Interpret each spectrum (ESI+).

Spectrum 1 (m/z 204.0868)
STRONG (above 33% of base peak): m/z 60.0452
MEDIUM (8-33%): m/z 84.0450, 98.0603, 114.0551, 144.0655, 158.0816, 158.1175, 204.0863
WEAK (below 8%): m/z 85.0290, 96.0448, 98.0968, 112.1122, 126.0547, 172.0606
Peaks explained: 158.0816 C7H12NO3+, 144.0655 C6H10NO3+, 114.0551 C5H8NO2+, 98.0603 C5H8NO+, 84.0450 C4H6NO+, 60.0452 C2H6NO+. The ion is C8H14NO5+. Elutes at 26 s.

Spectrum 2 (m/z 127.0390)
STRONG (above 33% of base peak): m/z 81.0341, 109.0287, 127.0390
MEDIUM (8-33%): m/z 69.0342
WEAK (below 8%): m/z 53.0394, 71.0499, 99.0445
The ion is C6H7O3+. Possibly formed in the source. Elutes at 27 s.

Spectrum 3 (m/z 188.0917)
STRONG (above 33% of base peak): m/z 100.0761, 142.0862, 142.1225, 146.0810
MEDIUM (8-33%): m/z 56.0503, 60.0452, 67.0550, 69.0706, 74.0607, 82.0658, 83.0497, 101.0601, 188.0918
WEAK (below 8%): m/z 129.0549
Peaks explained: 146.0810 C6H12NO3+, 142.0862 C7H12NO2+, 101.0601 C5H9O2+, 100.0761 C5H10NO+. The ion is C8H14NO4+. Elutes at 27 s.

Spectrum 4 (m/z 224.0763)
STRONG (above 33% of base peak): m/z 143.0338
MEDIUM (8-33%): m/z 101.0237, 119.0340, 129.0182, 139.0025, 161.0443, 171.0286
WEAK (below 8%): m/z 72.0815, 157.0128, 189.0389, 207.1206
Assigned ions: 161.0443 C6H9O5+, 143.0338 C6H7O4+, 101.0237 C4H5O3+. Likely formula C7H10O7 ([M+NH4]+, ion C7H14NO7+). Class: Carboxylic acids and derivatives. Elutes at 28 s.
Ranked candidates for C7H10O7 [M+NH4]+: 12% 3-Hydroxy-3-(methoxycarbonyl)pentanedioic acid, COC(=O)C(O)(CC(=O)O)CC(=O)O | 8% 2-hydroxy-2-(2-methoxy-2-oxoethyl)butanedioic acid, COC(=O)CC(O)(CC(=O)O)C(=O)O | 80% none of these

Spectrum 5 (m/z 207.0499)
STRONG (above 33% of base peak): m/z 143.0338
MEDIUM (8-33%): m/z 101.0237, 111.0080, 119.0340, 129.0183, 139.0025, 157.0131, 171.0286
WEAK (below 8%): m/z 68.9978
Assigned ions: 143.0338 C6H7O4+, 129.0183 C5H5O4+, 101.0237 C4H5O3+. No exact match. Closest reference: Citric acid, O=C(O)CC(O)(CC(=O)O)C(=O)O ([M+H]+ 193.0343), shifted by +14.0157 (+CH2). Formula C7H10O7, [M+H]+. Likely change: one more CH2 (methylated form or homolog). The scaffold is a hypothesis. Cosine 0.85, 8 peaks. Elutes at 28 s.

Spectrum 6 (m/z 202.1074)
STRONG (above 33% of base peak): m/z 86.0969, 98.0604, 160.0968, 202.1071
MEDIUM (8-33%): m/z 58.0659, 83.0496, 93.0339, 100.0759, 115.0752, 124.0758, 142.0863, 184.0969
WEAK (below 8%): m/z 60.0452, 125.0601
Fragment formulas: 160.0968 C7H14NO3+, 98.0604 C5H8NO+, 86.0969 C5H12N+. The ion is C9H16NO4+. Elutes at 28 s.

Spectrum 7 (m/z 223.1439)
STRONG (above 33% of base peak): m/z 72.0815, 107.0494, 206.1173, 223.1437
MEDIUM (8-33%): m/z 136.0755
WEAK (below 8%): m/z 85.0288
Peaks explained: 206.1173 C12H16NO2+, 136.0755 C8H10NO+, 107.0494 C7H7O+, 72.0815 C4H10N+. The ion is C12H19N2O2+. Class: Benzene and substituted derivatives. Elutes at 28 s.

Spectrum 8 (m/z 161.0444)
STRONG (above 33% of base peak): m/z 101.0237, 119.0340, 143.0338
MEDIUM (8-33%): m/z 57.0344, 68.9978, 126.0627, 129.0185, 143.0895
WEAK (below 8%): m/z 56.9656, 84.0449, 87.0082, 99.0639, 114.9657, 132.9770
Assigned ions: 143.0338 C6H7O4+, 119.0340 C4H7O4+, 101.0237 C4H5O3+, 68.9978 C3HO2+. The ion is C6H9O5+. Elutes at 29 s.

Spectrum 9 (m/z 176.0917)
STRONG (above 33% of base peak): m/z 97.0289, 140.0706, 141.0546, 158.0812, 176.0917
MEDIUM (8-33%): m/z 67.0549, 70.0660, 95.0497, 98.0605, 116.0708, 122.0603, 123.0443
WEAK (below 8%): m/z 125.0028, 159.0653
Fragment formulas: 158.0812 C7H12NO3+, 141.0546 C7H9O3+, 140.0706 C7H10NO2+, 98.0605 C5H8NO+, 97.0289 C5H5O2+, 95.0497 C6H7O+. Likely formula C7H13NO4 ([M+H]+, ion C7H14NO4+). Elutes at 29 s.
Ranked candidates for C7H13NO4 [M+H]+: 7% Calistegin B2, OC1C2CCC(O)(N2)C(O)C1O | 6% 3,5-dihydroxy-7-iminoheptanoic acid, N=CCC(O)CC(O)CC(=O)O | 87% none of these

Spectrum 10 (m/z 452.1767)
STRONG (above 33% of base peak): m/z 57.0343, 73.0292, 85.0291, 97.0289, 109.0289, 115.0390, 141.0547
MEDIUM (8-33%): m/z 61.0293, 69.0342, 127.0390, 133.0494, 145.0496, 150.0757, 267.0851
Fragment formulas: 141.0547 C7H9O3+, 115.0390 C5H7O3+, 109.0289 C6H5O2+, 97.0289 C5H5O2+, 85.0291 C4H5O2+, 73.0292 C3H5O2+. The ion is C18H30NO12+. Class: Organooxygen compounds. Elutes at 30 s.

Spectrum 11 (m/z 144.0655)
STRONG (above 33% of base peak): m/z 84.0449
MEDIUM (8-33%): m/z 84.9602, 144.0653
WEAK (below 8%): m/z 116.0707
Assigned ions: 116.0707 C5H10NO2+, 84.0449 C4H6NO+. The ion is C6H10NO3+. Class: Carboxylic acids and derivatives. Elutes at 31 s.
Ranked candidates: 37% Methyl L-pyroglutamate, COC(=O)C1CCC(O)=N1 as [M+H]+ | 5% Glutamic acid gamma methyl ester, COC(=O)CCC(N)C(=O)O as [M+H-H2O]+ | 4% methyl glutamate, COC(=O)C(N)CCC(=O)O as [M+H-H2O]+ | 54% none of these

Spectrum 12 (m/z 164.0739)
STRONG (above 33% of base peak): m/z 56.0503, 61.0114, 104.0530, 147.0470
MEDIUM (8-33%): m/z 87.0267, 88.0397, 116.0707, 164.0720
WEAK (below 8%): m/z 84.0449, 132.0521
Losses: H3N (ammonia) to 147.0470. Methionine methyl ester, C6H13NO2S, [M+H]+, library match (level 2). SMILES COC(=O)C(N)CCSC. Class: Organic acids and derivatives > Carboxylic acids and derivatives. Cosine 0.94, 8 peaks. Elutes at 31 s.

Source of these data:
Organism: Solanum tuberosum
Acquired on: Orbitrap
Study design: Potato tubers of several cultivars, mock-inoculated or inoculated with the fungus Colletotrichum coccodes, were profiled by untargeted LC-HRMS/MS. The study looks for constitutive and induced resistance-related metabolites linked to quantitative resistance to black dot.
Material: tuber skin (periderm)
Extract: methanol with 1% acetic acid
